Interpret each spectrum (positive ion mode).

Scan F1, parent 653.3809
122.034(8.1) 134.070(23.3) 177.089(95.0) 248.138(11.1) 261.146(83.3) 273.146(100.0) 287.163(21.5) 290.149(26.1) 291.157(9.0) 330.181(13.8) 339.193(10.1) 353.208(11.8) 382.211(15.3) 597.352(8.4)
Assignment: C40H54NaO6+; most likely C40H54O6 as [M+Na]+. No structure assigned. Likely class: Prenol lipids. (p = 0.93). Retention 12.5 min.
Fragment ions: m/z 177.089 C9H14NaO2+; m/z 261.146 C14H22NaO3+; m/z 273.146 C15H22NaO3+; m/z 287.163 C16H24NaO3+; m/z 290.149 C15H23NaO4+•; m/z 291.157 C15H24NaO4+; m/z 330.181 C18H27NaO4+•; m/z 339.193 C20H28NaO3+

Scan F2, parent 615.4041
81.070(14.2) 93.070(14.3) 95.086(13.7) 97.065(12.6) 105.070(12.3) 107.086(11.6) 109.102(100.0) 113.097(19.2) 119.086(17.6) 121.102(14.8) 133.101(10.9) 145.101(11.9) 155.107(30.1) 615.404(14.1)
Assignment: C40H55O5+; most likely C40H54O5 as [M+H]+. No structure assigned. Likely class: Prenol lipids. (p = 0.80). Retention 12.8 min.
Fragment ions: m/z 81.070 C6H9+; m/z 93.070 C7H9+; m/z 95.086 C7H11+; m/z 97.065 C6H9O+; m/z 105.070 C8H9+; m/z 107.086 C8H11+; m/z 109.102 C8H13+; m/z 113.097 C7H13O+; m/z 119.086 C9H11+; m/z 121.102 C9H13+; m/z 133.101 C10H13+; m/z 145.101 C11H13+; m/z 155.107 C9H15O2+; m/z 615.404 C40H55O5+ precursor

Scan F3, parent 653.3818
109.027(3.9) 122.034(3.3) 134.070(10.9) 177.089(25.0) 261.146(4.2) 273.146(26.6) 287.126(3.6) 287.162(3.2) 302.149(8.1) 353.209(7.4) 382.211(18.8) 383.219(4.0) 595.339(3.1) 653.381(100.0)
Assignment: C40H54NaO6+; most likely C40H54O6 as [M+Na]+. No structure assigned. Likely class: Prenol lipids. (p = 0.94). Retention 12.5 min.
Fragment ions: m/z 109.027 C4H6NaO2+; m/z 177.089 C9H14NaO2+; m/z 261.146 C14H22NaO3+; m/z 273.146 C15H22NaO3+; m/z 287.126 C15H20NaO4+; m/z 287.162 C16H24NaO3+; m/z 302.149 C16H23NaO4+•; m/z 353.209 C21H30NaO3+; m/z 383.219 C22H32NaO4+; m/z 653.381 C40H54NaO6+ precursor

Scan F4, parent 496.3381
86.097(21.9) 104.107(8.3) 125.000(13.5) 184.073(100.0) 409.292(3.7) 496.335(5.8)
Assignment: LPC 16:0, C24H50NO7P, [M+H]+; lysophosphatidylcholine by its class-specific fragments. Retention 12.8 min.
Fragment ions: m/z 86.097 C5H12N+; m/z 104.107 C5H14NO+; m/z 125.000 C2H6O4P+; m/z 184.073 C5H15NO4P+

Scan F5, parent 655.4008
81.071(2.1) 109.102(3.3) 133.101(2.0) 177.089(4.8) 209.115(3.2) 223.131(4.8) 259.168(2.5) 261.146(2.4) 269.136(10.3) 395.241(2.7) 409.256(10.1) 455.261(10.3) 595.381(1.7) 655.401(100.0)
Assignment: C33H60NaO11+; most likely C33H60O11 as [M+Na]+. No structure assigned. Likely class: Fatty Acyls. (p = 0.96). Retention 12.9 min.
Fragment ions: m/z 81.071 C6H9+; m/z 109.102 C8H13+; m/z 133.101 C10H13+; m/z 177.089 C9H14NaO2+; m/z 209.115 C10H18NaO3+; m/z 223.131 C11H20NaO3+; m/z 259.168 C15H24NaO2+; m/z 269.136 C12H22NaO5+; m/z 395.241 C20H36NaO6+; m/z 409.256 C21H38NaO6+; m/z 655.401 C33H60NaO11+ precursor

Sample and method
Source given for the study: Streptomyces
MS platform: Q Exactive
Extract: methanol
Project: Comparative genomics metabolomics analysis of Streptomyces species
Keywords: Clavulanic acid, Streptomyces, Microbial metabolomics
